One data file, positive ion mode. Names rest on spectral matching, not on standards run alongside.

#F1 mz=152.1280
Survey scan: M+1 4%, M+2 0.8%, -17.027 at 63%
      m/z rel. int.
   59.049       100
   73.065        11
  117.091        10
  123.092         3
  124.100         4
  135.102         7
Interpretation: Likely formula C6H14O3 ([M+NH4]+, ion C6H18NO3+). Class: Organooxygen compounds. (p = 0.98). Retention 1001 s. CE 40.
Peak formulas, by exact mass: 59.049 C3H7O+ loss of C3H11NO2; 73.065 C4H9O+ loss of C2H9NO2; 117.091 C6H13O2+ loss of H2O + NH3; 135.102 C6H15O3+ loss of NH3

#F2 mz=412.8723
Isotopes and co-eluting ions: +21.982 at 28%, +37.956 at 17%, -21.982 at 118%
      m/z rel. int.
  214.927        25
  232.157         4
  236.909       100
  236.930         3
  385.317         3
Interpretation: Unassigned. Retention 1001 s. CE 40.

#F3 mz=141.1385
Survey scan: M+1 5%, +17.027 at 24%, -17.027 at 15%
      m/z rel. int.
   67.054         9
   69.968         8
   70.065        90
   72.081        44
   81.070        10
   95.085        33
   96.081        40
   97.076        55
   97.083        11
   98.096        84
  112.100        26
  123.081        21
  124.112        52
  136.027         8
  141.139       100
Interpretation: Likely formula C8H16N2 ([M+H]+, ion C8H17N2+). (p = 0.84). Retention 1001 s. CE 40.
Peak formulas, by exact mass: 67.054 C5H7+ loss of C3H10N2; 70.065 C4H8N+ loss of C4H9N; 72.081 C4H10N+ loss of C4H7N; 81.070 C6H9+ loss of C2H8N2; 95.085 C7H11+ loss of CH6N2; 96.081 C6H10N+ loss of C2H7N; 97.076 C5H9N2+ loss of C3H8; 98.096 C6H12N+ loss of C2H5N; 124.112 C8H14N+ loss of NH3; 141.139 precursor

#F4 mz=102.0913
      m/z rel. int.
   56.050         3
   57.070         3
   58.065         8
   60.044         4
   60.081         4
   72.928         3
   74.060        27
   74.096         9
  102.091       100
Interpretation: Ion formula C5H12NO+; adduct and structure open. Class: Carboxylic acids and derivatives. (p = 1.00). Retention 1001 s. CE 40.
Peak formulas, by exact mass: 56.050 C3H6N+ loss of C2H6O; 57.070 C4H9+ loss of CH3NO; 58.065 C3H8N+ loss of C2H4O; 60.044 C2H6NO+ loss of C3H6; 60.081 C3H10N+ loss of C2H2O; 74.060 C3H8NO+ loss of C2H4; 74.096 C4H12N+ loss of CO; 102.091 precursor

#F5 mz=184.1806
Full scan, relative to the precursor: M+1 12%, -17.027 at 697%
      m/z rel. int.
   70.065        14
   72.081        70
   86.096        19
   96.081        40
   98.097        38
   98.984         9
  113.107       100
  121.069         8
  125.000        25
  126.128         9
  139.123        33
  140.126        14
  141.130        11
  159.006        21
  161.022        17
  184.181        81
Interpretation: Ion formula C10H22N3+; adduct and structure open. (p = 0.99). Retention 1001 s. CE 40.
Possible structures for C10H21N3 [M+H]+ (probability): N'-(3,4,5,6-tetrahydro-2H-azepin-7-yl)butane-1,4-diamine, NCCCCNC1=NCCCCC1 0.12; something else 0.88
Peak formulas, by exact mass: 70.065 C4H8N+; 72.081 C4H10N+; 86.096 C5H12N+ loss of C5H10N2; 96.081 C6H10N+ loss of C4H12N2; 98.097 C6H12N+ loss of C4H10N2; 113.107 C6H13N2+ loss of C4H9N; 126.128 C8H16N+ loss of C2H6N2; 139.123 C8H15N2+ loss of C2H7N; 184.181 precursor

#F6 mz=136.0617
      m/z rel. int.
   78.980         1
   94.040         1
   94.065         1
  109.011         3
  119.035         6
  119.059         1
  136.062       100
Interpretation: Ion formula C5H6N5+; adduct and structure open. (p = 1.00). Retention 1001 s. CE 40.
Peak formulas, by exact mass: 94.040 C4H4N3+ loss of CH2N2; 119.035 C5H3N4+ loss of NH3; 136.062 precursor

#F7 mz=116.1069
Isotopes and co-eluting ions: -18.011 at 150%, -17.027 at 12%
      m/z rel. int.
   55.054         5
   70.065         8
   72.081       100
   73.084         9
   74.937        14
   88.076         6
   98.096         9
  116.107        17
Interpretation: Ion formula C6H14NO+; adduct and structure open. (p = 1.00). Retention 1001 s. CE 40.
Peak formulas, by exact mass: 55.054 C4H7+ loss of C2H7NO; 70.065 C4H8N+ loss of C2H6O; 72.081 C4H10N+ loss of C2H4O; 88.076 C4H10NO+ loss of C2H4; 98.096 C6H12N+ loss of H2O; 116.107 precursor

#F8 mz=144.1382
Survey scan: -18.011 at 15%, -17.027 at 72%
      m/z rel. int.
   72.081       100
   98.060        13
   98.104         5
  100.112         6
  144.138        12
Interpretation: Ion formula C8H18NO+; adduct and structure open. (p = 1.00). Retention 1002 s. CE 40.
Peak formulas, by exact mass: 72.081 C4H10N+ loss of C4H8O; 100.112 C6H14N+ loss of C2H4O; 144.138 precursor

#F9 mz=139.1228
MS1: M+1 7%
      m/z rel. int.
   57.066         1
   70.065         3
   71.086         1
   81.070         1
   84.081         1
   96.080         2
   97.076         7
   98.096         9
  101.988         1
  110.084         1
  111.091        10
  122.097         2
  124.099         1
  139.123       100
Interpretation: Ion formula C8H15N2+; adduct and structure open. (p = 0.98). Retention 1002 s. CE 40.
Peak formulas, by exact mass: 70.065 C4H8N+ loss of C4H7N; 71.086 C5H11+ loss of C3H4N2; 81.070 C6H9+ loss of C2H6N2; 84.081 C5H10N+ loss of C3H5N; 96.080 C6H10N+ loss of C2H5N; 97.076 C5H9N2+ loss of C3H6; 98.096 C6H12N+ loss of C2H3N; 111.091 C6H11N2+ loss of C2H4; 122.097 C8H12N+ loss of NH3; 139.123 precursor

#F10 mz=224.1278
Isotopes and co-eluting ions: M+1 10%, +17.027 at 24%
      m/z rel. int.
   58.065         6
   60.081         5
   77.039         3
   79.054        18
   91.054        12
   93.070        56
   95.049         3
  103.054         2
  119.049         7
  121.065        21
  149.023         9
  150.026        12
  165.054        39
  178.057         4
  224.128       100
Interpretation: Ion formula C12H18NO3+; adduct and structure open. (p = 1.00). Retention 1002 s. CE 40.
Possible structures for C12H18NO3 [M]+ (probability): tyrosine betaine, C[N+](C)(C)C(Cc1ccc(O)cc1)C(=O)O 0.10; C[N+](C)(C)CC(OC(=O)O)c1ccccc1 (in silico) 0.05; something else 0.85
Peak formulas, by exact mass: 58.065 C3H8N+; 60.081 C3H10N+; 77.039 C6H5+; 79.054 C6H7+; 91.054 C7H7+; 93.070 C7H9+; 95.049 C6H7O+; 103.054 C8H7+; 119.049 C8H7O+; 121.065 C8H9O+; 165.054 C9H9O3+ loss of C3H9N; 224.128 precursor

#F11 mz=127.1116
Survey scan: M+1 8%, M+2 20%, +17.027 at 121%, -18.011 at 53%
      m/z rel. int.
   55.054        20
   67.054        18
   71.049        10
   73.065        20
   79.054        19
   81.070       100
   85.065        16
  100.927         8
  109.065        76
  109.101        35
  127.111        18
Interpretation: Likely formula C8H14O ([M+H]+, ion C8H15O+). (p = 0.93). Retention 1003 s. CE 40.
Peak formulas, by exact mass: 55.054 C4H7+ loss of C4H8O; 67.054 C5H7+ loss of C3H8O; 71.049 C4H7O+ loss of C4H8; 73.065 C4H9O+ loss of C4H6; 79.054 C6H7+ loss of C2H8O; 81.070 C6H9+ loss of C2H6O; 85.065 C5H9O+ loss of C3H6; 109.101 C8H13+ loss of H2O; 127.111 precursor

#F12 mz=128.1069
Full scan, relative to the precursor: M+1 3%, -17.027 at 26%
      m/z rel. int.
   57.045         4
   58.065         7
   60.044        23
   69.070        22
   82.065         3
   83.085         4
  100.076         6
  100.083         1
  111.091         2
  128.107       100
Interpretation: Ion formula C7H14NO+; adduct and structure open. (p = 1.00). Retention 1003 s. CE 40.
Possible structures for C7H13NO [M+H]+ (probability): N-cyclopentylacetamide, CC(=O)NC1CCCC1 0.17; 2,4,4-trimethyl-5,6-dihydro-1,3-oxazine, CC1=NC(C)(C)CCO1 0.04; something else 0.79
Peak formulas, by exact mass: 58.065 C3H8N+ loss of C4H6O; 60.044 C2H6NO+ loss of C5H8; 69.070 C5H9+ loss of C2H5NO; 82.065 C5H8N+ loss of C2H6O; 83.085 C6H11+ loss of CH3NO; 100.076 C5H10NO+ loss of C2H4; 128.107 precursor

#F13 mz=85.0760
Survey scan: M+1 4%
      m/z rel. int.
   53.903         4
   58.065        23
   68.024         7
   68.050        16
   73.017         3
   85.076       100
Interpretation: Ion formula C4H9N2+; adduct and structure open. (p = 0.92). Retention 1003 s. CE 40.
Peak formulas, by exact mass: 58.065 C3H8N+ loss of HCN; 68.050 C4H6N+ loss of NH3; 85.076 precursor

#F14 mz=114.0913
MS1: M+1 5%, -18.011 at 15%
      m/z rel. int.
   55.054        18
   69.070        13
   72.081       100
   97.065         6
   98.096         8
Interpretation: Ion formula C6H12NO+; adduct and structure open. (p = 0.99). Retention 1004 s. CE 40.
Peak formulas, by exact mass: 55.054 C4H7+ loss of C2H5NO; 69.070 C5H9+ loss of CH3NO; 72.081 C4H10N+ loss of C2H2O; 97.065 C6H9O+ loss of NH3

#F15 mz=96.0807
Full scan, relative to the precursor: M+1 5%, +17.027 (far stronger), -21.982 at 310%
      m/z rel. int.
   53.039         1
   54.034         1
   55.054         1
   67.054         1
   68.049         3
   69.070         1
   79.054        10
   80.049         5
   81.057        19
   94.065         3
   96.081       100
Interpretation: Ion formula C6H10N+; adduct and structure open. (p = 1.00). Retention 1004 s. CE 40.
Peak formulas, by exact mass: 53.039 C4H5+ loss of C2H5N; 54.034 C3H4N+ loss of C3H6; 55.054 C4H7+ loss of C2H3N; 67.054 C5H7+ loss of CH3N; 68.049 C4H6N+ loss of C2H4; 69.070 C5H9+ loss of HCN; 79.054 C6H7+ loss of NH3; 80.049 C5H6N+ loss of CH4; 96.081 precursor

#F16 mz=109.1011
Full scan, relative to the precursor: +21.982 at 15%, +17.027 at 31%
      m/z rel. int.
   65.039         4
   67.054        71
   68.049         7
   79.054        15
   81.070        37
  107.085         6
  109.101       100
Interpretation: Ion formula C8H13+; adduct and structure open. (p = 1.00). Retention 1005 s. CE 40.
Peak formulas, by exact mass: 65.039 C5H5+ loss of C3H8; 67.054 C5H7+ loss of C3H6; 79.054 C6H7+ loss of C2H6; 81.070 C6H9+ loss of C2H4; 109.101 precursor

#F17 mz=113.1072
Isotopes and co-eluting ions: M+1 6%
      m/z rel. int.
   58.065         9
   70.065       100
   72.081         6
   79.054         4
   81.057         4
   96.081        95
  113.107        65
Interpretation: Ion formula C6H13N2+; adduct and structure open. (p = 1.00). Retention 1005 s. CE 40.
Peak formulas, by exact mass: 58.065 C3H8N+ loss of C3H5N; 70.065 C4H8N+ loss of C2H5N; 72.081 C4H10N+ loss of C2H3N; 96.081 C6H10N+ loss of NH3; 113.107 precursor

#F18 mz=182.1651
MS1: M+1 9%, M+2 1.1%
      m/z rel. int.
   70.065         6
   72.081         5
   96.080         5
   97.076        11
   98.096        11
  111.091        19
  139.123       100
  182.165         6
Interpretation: Likely formula C10H19N3 ([M+H]+, ion C10H20N3+). (p = 0.82). Retention 1007 s. CE 40.
Peak formulas, by exact mass: 70.065 C4H8N+; 72.081 C4H10N+; 96.080 C6H10N+ loss of C4H10N2; 97.076 C5H9N2+ loss of C5H11N; 98.096 C6H12N+ loss of C4H8N2; 111.091 C6H11N2+ loss of C4H9N; 139.123 C8H15N2+ loss of C2H5N; 182.165 precursor

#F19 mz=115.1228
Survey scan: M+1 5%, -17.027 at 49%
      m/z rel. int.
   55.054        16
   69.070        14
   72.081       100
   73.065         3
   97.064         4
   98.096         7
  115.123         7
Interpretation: Likely formula C6H14N2 ([M+H]+, ion C6H15N2+). (p = 0.72). Retention 1007 s. CE 40.
Peak formulas, by exact mass: 55.054 C4H7+ loss of C2H8N2; 69.070 C5H9+ loss of CH6N2; 72.081 C4H10N+ loss of C2H5N; 98.096 C6H12N+ loss of NH3; 115.123 precursor

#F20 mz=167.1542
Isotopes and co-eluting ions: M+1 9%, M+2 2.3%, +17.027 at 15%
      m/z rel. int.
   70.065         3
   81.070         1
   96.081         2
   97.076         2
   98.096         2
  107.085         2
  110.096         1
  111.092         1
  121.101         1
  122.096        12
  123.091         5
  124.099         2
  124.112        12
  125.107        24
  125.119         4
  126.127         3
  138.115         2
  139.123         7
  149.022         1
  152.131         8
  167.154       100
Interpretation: Ion formula C10H19N2+; adduct and structure open. (p = 1.00). Retention 1007 s. CE 40.
Peak formulas, by exact mass: 70.065 C4H8N+ loss of C6H11N; 81.070 C6H9+ loss of C4H10N2; 96.081 C6H10N+ loss of C4H9N; 97.076 C5H9N2+ loss of C5H10; 98.096 C6H12N+ loss of C4H7N; 107.085 C8H11+ loss of C2H8N2; 110.096 C7H12N+ loss of C3H7N; 121.101 C9H13+ loss of CH6N2; 122.096 C8H12N+ loss of C2H7N; 123.091 C7H11N2+ loss of C3H8; 124.112 C8H14N+ loss of C2H5N; 125.107 C7H13N2+ loss of C3H6; 126.127 C8H16N+ loss of C2H3N; 139.123 C8H15N2+ loss of C2H4; 167.154 precursor

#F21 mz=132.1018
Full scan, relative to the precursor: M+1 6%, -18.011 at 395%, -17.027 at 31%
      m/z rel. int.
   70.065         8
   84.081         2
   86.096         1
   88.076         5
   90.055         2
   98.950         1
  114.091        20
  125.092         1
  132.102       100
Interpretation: Formula C6H13NO2, ion [M+H]+. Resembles 4-(2-Hydroxyethyl)morpholine (OCCN1CCOCC1) but not peak for peak; possibly an isomer. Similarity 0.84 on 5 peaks. Retention 1007 s. CE 40.
Peak formulas, by exact mass: 70.065 C4H8N+ loss of C2H6O2; 84.081 C5H10N+ loss of CH4O2; 86.096 C5H12N+ loss of CH2O2; 88.076 C4H10NO+ loss of C2H4O; 114.091 C6H12NO+ loss of H2O; 132.102 precursor

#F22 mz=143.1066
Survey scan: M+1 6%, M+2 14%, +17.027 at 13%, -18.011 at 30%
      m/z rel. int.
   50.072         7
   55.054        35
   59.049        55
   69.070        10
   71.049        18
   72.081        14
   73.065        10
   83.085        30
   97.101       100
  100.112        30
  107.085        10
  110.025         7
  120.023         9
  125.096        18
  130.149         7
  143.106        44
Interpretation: Likely formula C8H14O2 ([M+H]+, ion C8H15O2+). (p = 0.71). Retention 1007 s. CE 40.
Peak formulas, by exact mass: 55.054 C4H7+ loss of C4H8O2; 59.049 C3H7O+ loss of C5H8O; 69.070 C5H9+ loss of C3H6O2; 71.049 C4H7O+ loss of C4H8O; 73.065 C4H9O+ loss of C4H6O; 83.085 C6H11+ loss of C2H4O2; 97.101 C7H13+ loss of CH2O2; 107.085 C8H11+ loss of 2 H2O; 125.096 C8H13O+ loss of H2O; 143.106 precursor

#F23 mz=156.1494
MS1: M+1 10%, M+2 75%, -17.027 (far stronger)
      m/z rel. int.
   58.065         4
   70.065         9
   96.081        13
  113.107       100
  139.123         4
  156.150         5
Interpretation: Likely formula C8H17N3 ([M+H]+, ion C8H18N3+). (p = 0.89). Retention 1007 s. CE 40.
Possible structures for C8H17N3 [M+H]+ (probability): 1-[2-(aziridin-1-yl)ethyl]piperazine, C1CN(CCN2CC2)CCN1 0.10; something else 0.90
Peak formulas, by exact mass: 58.065 C3H8N+ loss of C5H10N2; 70.065 C4H8N+ loss of C4H10N2; 96.081 C6H10N+ loss of C2H8N2; 113.107 C6H13N2+ loss of C2H5N; 156.150 precursor

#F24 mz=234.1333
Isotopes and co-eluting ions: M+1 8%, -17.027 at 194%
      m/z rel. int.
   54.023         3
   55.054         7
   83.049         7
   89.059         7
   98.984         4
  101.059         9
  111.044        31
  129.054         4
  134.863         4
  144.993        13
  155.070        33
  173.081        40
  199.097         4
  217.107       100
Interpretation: Ion formula C10H20NO5+; adduct and structure open. (p = 1.00). Retention 1007 s. CE 40.
Peak formulas, by exact mass: 55.054 C4H7+; 83.049 C5H7O+; 89.059 C4H9O2+; 101.059 C5H9O2+; 111.044 C6H7O2+; 129.054 C6H9O3+; 155.070 C8H11O3+ loss of C2H9NO2; 173.081 C8H13O4+ loss of C2H7NO; 217.107 C10H17O5+ loss of NH3

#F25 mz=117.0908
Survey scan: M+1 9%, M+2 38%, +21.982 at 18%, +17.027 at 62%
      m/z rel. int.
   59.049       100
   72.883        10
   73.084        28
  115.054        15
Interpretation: Ion formula C6H13O2+; adduct and structure open. (p = 1.00). Retention 1008 s. CE 40.
Peak formulas, by exact mass: 59.049 C3H7O+ loss of C3H6O

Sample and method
MS platform: Thermo Q Exactive HF-X Orbitrap
Sample metadata: run type: pooled QC; method: data-dependent MS/MS, positive mode; material: Brain; chromatography: HILIC; SeQuant ZIC- pHILIC (150 x 2.1mm,5um)
Project: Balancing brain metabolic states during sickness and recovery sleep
